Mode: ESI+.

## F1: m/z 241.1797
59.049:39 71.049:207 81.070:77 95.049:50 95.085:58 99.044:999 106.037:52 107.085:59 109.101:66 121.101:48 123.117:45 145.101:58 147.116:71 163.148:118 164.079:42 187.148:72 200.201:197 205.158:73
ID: The ion is C14H25O3+. It comes off at 10.0 min.
Peak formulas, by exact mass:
  205.158 = C14H21O+ loss of 2 H2O
  187.148 = C14H19+ loss of 3 H2O
  163.148 = C12H19+ loss of C2H6O3
  147.116 = C11H15+ loss of C3H10O3
  145.101 = C11H13+ loss of C3H12O3
  123.117 = C9H15+
  121.101 = C9H13+
  109.101 = C8H13+
  107.085 = C8H11+
  99.044 = C5H7O2+
  95.085 = C7H11+
  95.049 = C6H7O+
  81.070 = C6H9+
  71.049 = C4H7O+

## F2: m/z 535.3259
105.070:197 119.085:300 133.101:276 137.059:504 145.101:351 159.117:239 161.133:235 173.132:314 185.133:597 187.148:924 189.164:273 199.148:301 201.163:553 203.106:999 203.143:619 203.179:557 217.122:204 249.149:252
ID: C30H47O8+; most likely C30H46O8 as [M+H]+. No structure assigned. It comes off at 10.0 min.
Peak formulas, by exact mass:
  249.149 = C15H21O3+
  217.122 = C14H17O2+
  203.179 = C15H23+
  203.143 = C14H19O+
  203.106 = C13H15O2+
  201.163 = C15H21+
  199.148 = C15H19+
  189.164 = C14H21+
  187.148 = C14H19+
  185.133 = C14H17+
  173.132 = C13H17+
  161.133 = C12H17+
  159.117 = C12H15+
  145.101 = C11H13+
  137.059 = C8H9O2+
  133.101 = C10H13+
  119.085 = C9H11+
  105.070 = C8H9+

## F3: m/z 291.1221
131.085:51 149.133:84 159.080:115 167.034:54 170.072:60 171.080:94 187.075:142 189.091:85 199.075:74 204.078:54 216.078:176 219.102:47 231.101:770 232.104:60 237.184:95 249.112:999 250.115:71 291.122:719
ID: The ion is C16H19O5+. It comes off at 10.0 min.
Peak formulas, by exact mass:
  291.122 = precursor
  249.112 = C14H17O4+ loss of C2H2O
  231.101 = C14H15O3+ loss of C2H4O2
  219.102 = C13H15O3+ loss of C3H4O2
  216.078 = C13H12O3+•
  199.075 = C13H11O2+ loss of C3H8O3
  189.091 = C12H13O2+
  187.075 = C12H11O2+
  171.080 = C12H11O+
  167.034 = C8H7O4+
  159.080 = C11H11O+
  131.085 = C10H11+
Structure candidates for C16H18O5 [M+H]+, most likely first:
  C=C(COC(C)=O)C1Cc2cc(C(C)=O)c(OC)cc2O1 (7%)
  COc1c(OC)c(OC(C)=O)c2cc(C)c(C)cc2c1O (4%)
  C=C(COC(C)=O)C1Cc2cc(OC)c(C(C)=O)cc2O1 (3%)
  not listed (86%)

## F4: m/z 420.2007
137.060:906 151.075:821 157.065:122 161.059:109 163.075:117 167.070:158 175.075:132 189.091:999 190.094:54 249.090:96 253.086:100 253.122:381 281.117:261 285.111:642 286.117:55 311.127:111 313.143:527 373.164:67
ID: C22H30NO7+; most likely C22H26O7 as [M+NH4]+. No structure assigned. It comes off at 10.1 min.
Peak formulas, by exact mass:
  373.164 = C21H25O6+ loss of CH5NO
  313.143 = C19H21O4+
  311.127 = C19H19O4+
  285.111 = C17H17O4+
  253.122 = C17H17O2+
  189.091 = C12H13O2+
  175.075 = C11H11O2+
  167.070 = C9H11O3+
  163.075 = C10H11O2+
  161.059 = C10H9O2+
  157.065 = C11H9O+
  151.075 = C9H11O2+
  137.060 = C8H9O2+
Structure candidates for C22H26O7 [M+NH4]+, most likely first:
  COc1cc(C2Oc3c(OC)cc(CCCOC(C)=O)cc3C2CO)ccc1O (10%)
  not listed (90%)

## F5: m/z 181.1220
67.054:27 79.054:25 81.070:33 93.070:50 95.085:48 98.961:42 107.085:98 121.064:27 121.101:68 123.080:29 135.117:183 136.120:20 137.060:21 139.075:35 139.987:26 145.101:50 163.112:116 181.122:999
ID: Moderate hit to Dihydroactinidiolide, CC1(C)CCCC2(C)OC(=O)C=C12; C11H16O2 as [M+H]+. The formula is firmer than the structure. (Benzofurans). It comes off at 10.1 min.
Peak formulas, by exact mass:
  181.122 = precursor
  163.112 = C11H15O+ loss of H2O
  145.101 = C11H13+ loss of 2 H2O
  139.075 = C8H11O2+ loss of C3H6
  135.117 = C10H15+ loss of CH2O2
  123.080 = C8H11O+ loss of C3H6O
  121.101 = C9H13+ loss of C2H4O2
  121.064 = C8H9O+ loss of C3H8O
  107.085 = C8H11+ loss of C3H6O2
  95.085 = C7H11+ loss of C4H6O2
  93.070 = C7H9+ loss of C4H8O2
  81.070 = C6H9+
  79.054 = C6H7+
  67.054 = C5H7+

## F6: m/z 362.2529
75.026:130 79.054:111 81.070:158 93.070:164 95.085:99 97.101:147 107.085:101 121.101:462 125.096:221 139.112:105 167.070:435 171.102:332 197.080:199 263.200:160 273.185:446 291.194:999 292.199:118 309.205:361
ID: C18H36NO6+; most likely C18H32O6 as [M+NH4]+. No structure assigned. It comes off at 10.1 min.
Peak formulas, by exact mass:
  309.205 = C18H29O4+ loss of 2 H2O + NH3
  291.194 = C18H27O3+ loss of H9NO3
  273.185 = C18H25O2+ loss of H11NO4
  263.200 = C17H27O2+ loss of CH9NO4
  197.080 = C10H13O4+
  171.102 = C9H15O3+
  167.070 = C9H11O3+
  139.112 = C9H15O+
  125.096 = C8H13O+
  121.101 = C9H13+
  107.085 = C8H11+
  97.101 = C7H13+
  95.085 = C7H11+
  93.070 = C7H9+
  81.070 = C6H9+
  79.054 = C6H7+
Structure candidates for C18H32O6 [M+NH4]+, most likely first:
  delta14-10-PhytoF, CCC(O)C=CC1OC(C(O)CCCCCCCC(=O)O)CC1O (14%)
  delta14-9-PhytoF, CCC(O)C=CC(O)C1CC(O)C(CCCCCCCC(=O)O)O1 (7%)
  FA 18:2+4O, CCC(O)C1CC(O)C(C=CC(O)CCCCCCCC(=O)O)O1 (4%)
  9-hydroxy-10-oxooctadecanedioic acid, O=C(O)CCCCCCCC(=O)C(O)CCCCCCCC(=O)O (3%)
  not listed (72%)

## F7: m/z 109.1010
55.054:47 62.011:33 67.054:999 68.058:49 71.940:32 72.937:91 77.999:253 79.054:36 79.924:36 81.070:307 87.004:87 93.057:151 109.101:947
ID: The ion is C8H13+. It comes off at 10.1 min.
Peak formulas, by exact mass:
  109.101 = precursor
  81.070 = C6H9+ loss of C2H4
  67.054 = C5H7+ loss of C3H6
  55.054 = C4H7+ loss of C4H6

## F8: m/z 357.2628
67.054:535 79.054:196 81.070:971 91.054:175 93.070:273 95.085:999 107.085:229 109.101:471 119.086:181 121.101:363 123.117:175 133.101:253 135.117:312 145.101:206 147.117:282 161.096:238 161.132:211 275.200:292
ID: C20H37O5+; most likely C20H36O5 as [M+H]+. No structure assigned. It comes off at 10.1 min.
Peak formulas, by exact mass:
  275.200 = C18H27O2+ loss of C2H10O3
  161.132 = C12H17+
  161.096 = C11H13O+
  147.117 = C11H15+
  145.101 = C11H13+
  135.117 = C10H15+
  133.101 = C10H13+
  123.117 = C9H15+
  121.101 = C9H13+
  119.086 = C9H11+
  109.101 = C8H13+
  107.085 = C8H11+
  95.085 = C7H11+
  93.070 = C7H9+
  91.054 = C7H7+
  81.070 = C6H9+
  79.054 = C6H7+
  67.054 = C5H7+

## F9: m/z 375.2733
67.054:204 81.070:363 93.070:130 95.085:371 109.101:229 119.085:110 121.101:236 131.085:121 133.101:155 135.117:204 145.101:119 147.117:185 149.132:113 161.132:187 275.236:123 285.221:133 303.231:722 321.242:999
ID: Level 3: related to the [M+H]+ ion of 13,14-dihydro Prostaglandin F1-alpha, CCCCCC(O)CCC1C(O)CC(O)C1CCCCCCC(=O)O, with +O (+15.9949 Da). That gives C20H38O6 ([M+H]+). The scaffold is a hypothesis. It comes off at 10.2 min.
Peak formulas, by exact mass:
  321.242 = C20H33O3+ loss of 3 H2O
  303.231 = C20H31O2+ loss of H8O4
  285.221 = C20H29O+ loss of H10O5
  161.132 = C12H17+
  149.132 = C11H17+
  147.117 = C11H15+
  145.101 = C11H13+
  135.117 = C10H15+
  133.101 = C10H13+
  131.085 = C10H11+
  121.101 = C9H13+
  119.085 = C9H11+
  109.101 = C8H13+
  95.085 = C7H11+
  93.070 = C7H9+
  81.070 = C6H9+
  67.054 = C5H7+

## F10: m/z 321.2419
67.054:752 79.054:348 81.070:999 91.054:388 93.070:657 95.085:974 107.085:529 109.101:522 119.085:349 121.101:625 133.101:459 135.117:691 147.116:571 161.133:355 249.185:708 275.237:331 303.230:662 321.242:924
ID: The ion is C20H33O3+. Co-elutes with F9, which gives this ion as a fragment: possibly formed in the source. It comes off at 10.2 min.
Peak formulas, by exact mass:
  321.242 = precursor
  303.230 = C20H31O2+ loss of H2O
  275.237 = C19H31O+ loss of CH2O2
  249.185 = C16H25O2+ loss of C4H8O
  161.133 = C12H17+
  147.116 = C11H15+
  135.117 = C10H15+
  133.101 = C10H13+
  121.101 = C9H13+
  119.085 = C9H11+
  109.101 = C8H13+
  107.085 = C8H11+
  95.085 = C7H11+
  93.070 = C7H9+
  91.054 = C7H7+
  81.070 = C6H9+
  79.054 = C6H7+
  67.054 = C5H7+

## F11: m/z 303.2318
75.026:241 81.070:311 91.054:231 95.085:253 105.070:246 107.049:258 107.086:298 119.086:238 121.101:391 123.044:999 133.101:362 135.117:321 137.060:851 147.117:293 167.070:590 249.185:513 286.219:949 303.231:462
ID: The ion is C20H31O2+. It comes off at 10.2 min.
Peak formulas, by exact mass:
  303.231 = precursor
  249.185 = C16H25O2+ loss of C4H6
  147.117 = C11H15+
  137.060 = C8H9O2+
  135.117 = C10H15+
  133.101 = C10H13+
  123.044 = C7H7O2+
  121.101 = C9H13+
  119.086 = C9H11+
  107.086 = C8H11+
  107.049 = C7H7O+
  105.070 = C8H9+
  95.085 = C7H11+
  91.054 = C7H7+
  81.070 = C6H9+

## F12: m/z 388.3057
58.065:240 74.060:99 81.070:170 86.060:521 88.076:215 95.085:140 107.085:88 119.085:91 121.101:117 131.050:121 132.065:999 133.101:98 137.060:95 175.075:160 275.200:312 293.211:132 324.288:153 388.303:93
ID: C21H42NO5+; most likely C21H41NO5 as [M+H]+. No structure assigned. It comes off at 10.2 min.
Peak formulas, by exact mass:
  388.303 = precursor
  324.288 = C20H38NO2+ loss of CH2O2 + H2O
  293.211 = C18H29O3+ loss of C3H13NO2
  275.200 = C18H27O2+
  175.075 = C11H11O2+
  137.060 = C8H9O2+
  133.101 = C10H13+
  132.065 = C5H10NO3+
  131.050 = C9H7O+
  121.101 = C9H13+
  119.085 = C9H11+
  107.085 = C8H11+
  95.085 = C7H11+
  88.076 = C4H10NO+
  86.060 = C4H8NO+
  81.070 = C6H9+
  74.060 = C3H8NO+
  58.065 = C3H8N+

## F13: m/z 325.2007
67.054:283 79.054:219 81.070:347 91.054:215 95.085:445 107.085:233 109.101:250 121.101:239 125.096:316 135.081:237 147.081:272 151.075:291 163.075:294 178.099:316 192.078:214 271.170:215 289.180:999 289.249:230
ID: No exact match. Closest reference: FA 18:2;O3 ([M+H-H2O]+ 311.2217), shifted by +13.9793 (+O -H2). Ion formula C18H29O5+. The formula is firmer than the structure. It comes off at 10.2 min.
Peak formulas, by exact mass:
  289.180 = C18H25O3+ loss of 2 H2O
  271.170 = C18H23O2+ loss of 3 H2O
  163.075 = C10H11O2+
  151.075 = C9H11O2+
  147.081 = C10H11O+
  135.081 = C9H11O+
  125.096 = C8H13O+
  121.101 = C9H13+
  109.101 = C8H13+
  107.085 = C8H11+
  95.085 = C7H11+
  91.054 = C7H7+
  81.070 = C6H9+
  79.054 = C6H7+
  67.054 = C5H7+

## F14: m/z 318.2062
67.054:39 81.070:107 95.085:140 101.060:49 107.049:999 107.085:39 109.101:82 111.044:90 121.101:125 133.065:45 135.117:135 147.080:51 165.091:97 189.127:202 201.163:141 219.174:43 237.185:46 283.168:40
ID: The ion is C19H28NO3+. It comes off at 10.2 min.
Peak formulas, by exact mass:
  283.168 = C19H23O2+ loss of H2O + NH3
  237.185 = C15H25O2+ loss of C4H3NO
  219.174 = C15H23O+ loss of C4H5NO2
  201.163 = C15H21+
  189.127 = C13H17O+
  165.091 = C10H13O2+
  147.080 = C10H11O+
  135.117 = C10H15+
  133.065 = C9H9O+
  121.101 = C9H13+
  111.044 = C6H7O2+
  109.101 = C8H13+
  107.049 = C7H7O+
  101.060 = C5H9O2+
  95.085 = C7H11+
  81.070 = C6H9+

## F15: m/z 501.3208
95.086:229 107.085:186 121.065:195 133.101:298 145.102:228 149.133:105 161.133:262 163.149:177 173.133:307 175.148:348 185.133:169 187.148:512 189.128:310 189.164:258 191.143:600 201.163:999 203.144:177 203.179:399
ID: The ion is C30H45O6+. It comes off at 10.2 min.
Peak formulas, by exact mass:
  203.179 = C15H23+
  203.144 = C14H19O+
  201.163 = C15H21+
  191.143 = C13H19O+
  189.164 = C14H21+
  189.128 = C13H17O+
  187.148 = C14H19+
  185.133 = C14H17+
  175.148 = C13H19+
  173.133 = C13H17+
  163.149 = C12H19+
  161.133 = C12H17+
  149.133 = C11H17+
  145.102 = C11H13+
  133.101 = C10H13+
  121.065 = C8H9O+
  107.085 = C8H11+
  95.086 = C7H11+

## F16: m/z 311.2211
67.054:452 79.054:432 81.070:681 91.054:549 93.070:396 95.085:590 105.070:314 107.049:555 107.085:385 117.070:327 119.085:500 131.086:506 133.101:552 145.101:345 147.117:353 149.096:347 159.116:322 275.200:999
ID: The ion is C18H31O4+. Likely class: Fatty Acyls. It comes off at 10.3 min.
Peak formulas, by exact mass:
  275.200 = C18H27O2+ loss of 2 H2O
  159.116 = C12H15+
  149.096 = C10H13O+
  147.117 = C11H15+
  145.101 = C11H13+
  133.101 = C10H13+
  131.086 = C10H11+
  119.085 = C9H11+
  117.070 = C9H9+
  107.085 = C8H11+
  107.049 = C7H7O+
  105.070 = C8H9+
  95.085 = C7H11+
  93.070 = C7H9+
  91.054 = C7H7+
  81.070 = C6H9+
  79.054 = C6H7+
  67.054 = C5H7+

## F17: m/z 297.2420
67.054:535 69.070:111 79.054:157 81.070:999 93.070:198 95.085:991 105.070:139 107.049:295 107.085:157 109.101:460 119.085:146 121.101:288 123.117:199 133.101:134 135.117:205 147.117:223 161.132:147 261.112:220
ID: The ion is C18H33O3+. It comes off at 10.3 min.
Peak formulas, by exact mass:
  161.132 = C12H17+
  147.117 = C11H15+
  135.117 = C10H15+
  133.101 = C10H13+
  123.117 = C9H15+
  121.101 = C9H13+
  119.085 = C9H11+
  109.101 = C8H13+
  107.085 = C8H11+
  107.049 = C7H7O+
  105.070 = C8H9+
  95.085 = C7H11+
  93.070 = C7H9+
  81.070 = C6H9+
  79.054 = C6H7+
  69.070 = C5H9+
  67.054 = C5H7+

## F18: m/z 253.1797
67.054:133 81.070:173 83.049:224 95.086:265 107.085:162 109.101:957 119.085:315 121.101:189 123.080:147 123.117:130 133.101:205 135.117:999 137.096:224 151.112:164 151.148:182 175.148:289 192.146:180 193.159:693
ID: C15H25O3+; most likely C15H24O3 as [M+H]+. No structure assigned. It comes off at 10.3 min.
Peak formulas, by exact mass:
  193.159 = C13H21O+ loss of C2H4O2
  175.148 = C13H19+ loss of C2H6O3
  151.148 = C11H19+
  151.112 = C10H15O+
  137.096 = C9H13O+
  135.117 = C10H15+
  133.101 = C10H13+
  123.117 = C9H15+
  123.080 = C8H11O+
  121.101 = C9H13+
  119.085 = C9H11+
  109.101 = C8H13+
  107.085 = C8H11+
  95.086 = C7H11+
  83.049 = C5H7O+
  81.070 = C6H9+
  67.054 = C5H7+

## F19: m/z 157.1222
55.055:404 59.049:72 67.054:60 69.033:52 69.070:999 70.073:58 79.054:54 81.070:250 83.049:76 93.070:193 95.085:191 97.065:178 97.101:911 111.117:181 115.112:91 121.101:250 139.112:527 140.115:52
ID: C9H17O2+; most likely C9H16O2 as [M+H]+. No structure assigned. Likely class: Lactones. It comes off at 10.3 min.
Peak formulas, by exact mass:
  139.112 = C9H15O+ loss of H2O
  121.101 = C9H13+ loss of 2 H2O
  115.112 = C7H15O+ loss of C2H2O
  111.117 = C8H15+ loss of CH2O2
  97.101 = C7H13+ loss of C2H4O2
  97.065 = C6H9O+ loss of C3H8O
  95.085 = C7H11+ loss of C2H6O2
  93.070 = C7H9+ loss of C2H8O2
  83.049 = C5H7O+ loss of C4H10O
  81.070 = C6H9+ loss of C3H8O2
  79.054 = C6H7+ loss of C3H10O2
  69.070 = C5H9+ loss of C4H8O2
  69.033 = C4H5O+ loss of C5H12O
  67.054 = C5H7+ loss of C4H10O2
  59.049 = C3H7O+ loss of C6H10O
  55.055 = C4H7+
Structure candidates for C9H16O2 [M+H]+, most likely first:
  Delta-nonalactone, CCCCC1CCCC(=O)O1 (5%)
  5-butan-2-yl-3-methyloxolan-2-one, CCC(C)C1CC(C)C(=O)O1 (4%)
  3-methyl-6-propyloxan-2-one, CCCC1CCC(C)C(=O)O1 (4%)
  7-ethyl-3-methyloxepan-2-one, CCC1CCCC(C)C(=O)O1 (4%)
  not listed (83%)

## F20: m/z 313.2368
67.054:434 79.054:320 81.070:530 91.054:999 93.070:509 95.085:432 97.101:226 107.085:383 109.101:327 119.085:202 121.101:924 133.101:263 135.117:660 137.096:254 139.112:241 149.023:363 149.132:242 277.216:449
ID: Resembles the [M+H-H2O]+ spectrum of FA 18:2;O3 (m/z 311.2217); the precursor differs by +H2. That gives C18H33O4+. Treat the relationship as a lead only. It comes off at 10.3 min.
Peak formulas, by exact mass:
  277.216 = C18H29O2+ loss of 2 H2O
  149.132 = C11H17+
  139.112 = C9H15O+
  137.096 = C9H13O+
  135.117 = C10H15+
  133.101 = C10H13+
  121.101 = C9H13+
  119.085 = C9H11+
  109.101 = C8H13+
  107.085 = C8H11+
  97.101 = C7H13+
  95.085 = C7H11+
  93.070 = C7H9+
  91.054 = C7H7+
  81.070 = C6H9+
  79.054 = C6H7+
  67.054 = C5H7+

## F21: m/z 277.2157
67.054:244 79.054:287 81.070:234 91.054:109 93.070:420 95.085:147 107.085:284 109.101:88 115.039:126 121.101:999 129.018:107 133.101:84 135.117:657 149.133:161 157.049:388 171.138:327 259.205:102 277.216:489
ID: The ion is C18H29O2+. May be an in-source fragment of F20. It comes off at 10.3 min.
Peak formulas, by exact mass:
  277.216 = precursor
  259.205 = C18H27O+ loss of H2O
  171.138 = C10H19O2+
  149.133 = C11H17+
  135.117 = C10H15+
  133.101 = C10H13+
  121.101 = C9H13+
  109.101 = C8H13+
  107.085 = C8H11+
  95.085 = C7H11+
  93.070 = C7H9+
  91.054 = C7H7+
  81.070 = C6H9+
  79.054 = C6H7+
  67.054 = C5H7+

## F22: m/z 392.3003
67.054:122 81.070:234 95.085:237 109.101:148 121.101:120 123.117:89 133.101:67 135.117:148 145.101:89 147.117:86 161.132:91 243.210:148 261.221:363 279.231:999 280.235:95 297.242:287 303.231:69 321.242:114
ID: C20H42NO6+; most likely C20H38O6 as [M+NH4]+. No structure assigned. It comes off at 10.4 min.
Peak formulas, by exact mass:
  321.242 = C20H33O3+ loss of H9NO3
  303.231 = C20H31O2+ loss of H11NO4
  297.242 = C18H33O3+ loss of C2H9NO3
  279.231 = C18H31O2+
  261.221 = C18H29O+
  243.210 = C18H27+
  161.132 = C12H17+
  147.117 = C11H15+
  145.101 = C11H13+
  135.117 = C10H15+
  133.101 = C10H13+
  123.117 = C9H15+
  121.101 = C9H13+
  109.101 = C8H13+
  95.085 = C7H11+
  81.070 = C6H9+
  67.054 = C5H7+

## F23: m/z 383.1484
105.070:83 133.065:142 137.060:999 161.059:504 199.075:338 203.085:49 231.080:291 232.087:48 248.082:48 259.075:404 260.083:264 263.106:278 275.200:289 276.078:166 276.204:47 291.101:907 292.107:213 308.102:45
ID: The ion is C22H23O6+. It comes off at 10.4 min.
Peak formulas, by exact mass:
  291.101 = C19H15O3+ loss of C3H8O3
  276.078 = C18H12O3+•
  263.106 = C18H15O2+
  260.083 = C18H12O2+•
  231.080 = C17H11O+
  203.085 = C16H11+
  199.075 = C13H11O2+
  161.059 = C10H9O2+
  137.060 = C8H9O2+
  133.065 = C9H9O+
  105.070 = C8H9+

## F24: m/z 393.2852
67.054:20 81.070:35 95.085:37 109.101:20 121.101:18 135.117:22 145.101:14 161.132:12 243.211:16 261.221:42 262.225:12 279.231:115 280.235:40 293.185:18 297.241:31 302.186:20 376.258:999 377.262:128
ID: Ion formula probably C21H37N4O3+. It comes off at 10.4 min.
Peak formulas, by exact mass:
  376.258 = C21H34N3O3+ loss of NH3
  279.231 = C18H31O2+
  261.221 = C18H29O+
Structure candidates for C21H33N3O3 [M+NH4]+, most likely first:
  CC(C)(C)C(=O)Nc1cc(NC(=O)C(C)(C)C)cc(NC(=O)C(C)(C)C)c1 (21%)
  not listed (79%)

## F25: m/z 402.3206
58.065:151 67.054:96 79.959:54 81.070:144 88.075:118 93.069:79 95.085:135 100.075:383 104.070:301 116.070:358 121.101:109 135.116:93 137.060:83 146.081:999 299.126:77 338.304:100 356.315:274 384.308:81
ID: The ion is C22H44NO5+. It comes off at 10.4 min.
Peak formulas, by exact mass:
  356.315 = C21H42NO3+ loss of CH2O2
  338.304 = C21H40NO2+ loss of CH2O2 + H2O
  146.081 = C6H12NO3+
  137.060 = C8H9O2+
  135.116 = C10H15+
  121.101 = C9H13+
  116.070 = C5H10NO2+
  104.070 = C4H10NO2+
  100.075 = C5H10NO+
  95.085 = C7H11+
  93.069 = C7H9+
  88.075 = C4H10NO+
  81.070 = C6H9+
  67.054 = C5H7+
  58.065 = C3H8N+

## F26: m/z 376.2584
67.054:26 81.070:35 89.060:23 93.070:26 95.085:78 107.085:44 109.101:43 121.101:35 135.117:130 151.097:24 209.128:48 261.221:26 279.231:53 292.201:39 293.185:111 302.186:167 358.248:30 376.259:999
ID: The ion is C21H34N3O3+. It comes off at 10.4 min.
Peak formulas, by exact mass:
  376.259 = precursor
  358.248 = C21H32N3O2+ loss of H2O
  302.186 = C17H24N3O2+ loss of C4H10O
  293.185 = C16H25N2O3+ loss of C5H9N
  292.201 = C16H26N3O2+ loss of C5H8O
  279.231 = C18H31O2+ loss of C3H3N3O
  261.221 = C18H29O+
  209.128 = C11H17N2O2+
  135.117 = C10H15+
  121.101 = C9H13+
  109.101 = C8H13+
  107.085 = C8H11+
  95.085 = C7H11+
  93.070 = C7H9+
  81.070 = C6H9+
  67.054 = C5H7+

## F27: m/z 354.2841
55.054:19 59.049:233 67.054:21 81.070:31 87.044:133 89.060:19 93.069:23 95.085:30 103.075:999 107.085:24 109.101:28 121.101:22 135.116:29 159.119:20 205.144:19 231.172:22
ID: C17H40NO6+; most likely C17H36O6 as [M+NH4]+. No structure assigned. Likely class: Organooxygen compounds. It comes off at 10.5 min.
Peak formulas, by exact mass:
  103.075 = C5H11O2+
  87.044 = C4H7O2+
  59.049 = C3H7O+
Structure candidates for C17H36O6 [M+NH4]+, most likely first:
  CCCCOCCOCCOCOCCOCCOCCCC (42%)
  not listed (58%)

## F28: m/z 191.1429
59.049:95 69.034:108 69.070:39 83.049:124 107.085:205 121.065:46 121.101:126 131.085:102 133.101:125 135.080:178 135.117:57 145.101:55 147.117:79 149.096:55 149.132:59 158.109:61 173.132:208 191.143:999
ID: The ion is C13H19O+. It comes off at 10.5 min.
Peak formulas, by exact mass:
  191.143 = precursor
  173.132 = C13H17+ loss of H2O
  158.109 = C12H14+•
  149.132 = C11H17+ loss of C2H2O
  149.096 = C10H13O+ loss of C3H6
  147.117 = C11H15+ loss of C2H4O
  145.101 = C11H13+ loss of C2H6O
  135.117 = C10H15+ loss of C3H4O
  135.080 = C9H11O+ loss of C4H8
  133.101 = C10H13+ loss of C3H6O
  131.085 = C10H11+ loss of C3H8O
  121.101 = C9H13+ loss of C4H6O
  121.065 = C8H9O+ loss of C5H10
  107.085 = C8H11+ loss of C5H8O
  83.049 = C5H7O+
  69.070 = C5H9+
  69.034 = C4H5O+
  59.049 = C3H7O+

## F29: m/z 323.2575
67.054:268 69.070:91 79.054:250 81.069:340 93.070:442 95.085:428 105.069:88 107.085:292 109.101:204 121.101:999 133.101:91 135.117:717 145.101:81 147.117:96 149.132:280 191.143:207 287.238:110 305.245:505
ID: The ion is C20H35O3+. It comes off at 10.6 min.
Peak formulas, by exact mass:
  191.143 = C13H19O+
  149.132 = C11H17+
  147.117 = C11H15+
  145.101 = C11H13+
  135.117 = C10H15+
  133.101 = C10H13+
  121.101 = C9H13+
  109.101 = C8H13+
  107.085 = C8H11+
  105.069 = C8H9+
  95.085 = C7H11+
  93.070 = C7H9+
  81.069 = C6H9+
  79.054 = C6H7+
  69.070 = C5H9+
  67.054 = C5H7+

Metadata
Listed for the study as a whole: Aspergillaceae sp., Meruliaceae sp.
Instrument: Q Exactive Plus
This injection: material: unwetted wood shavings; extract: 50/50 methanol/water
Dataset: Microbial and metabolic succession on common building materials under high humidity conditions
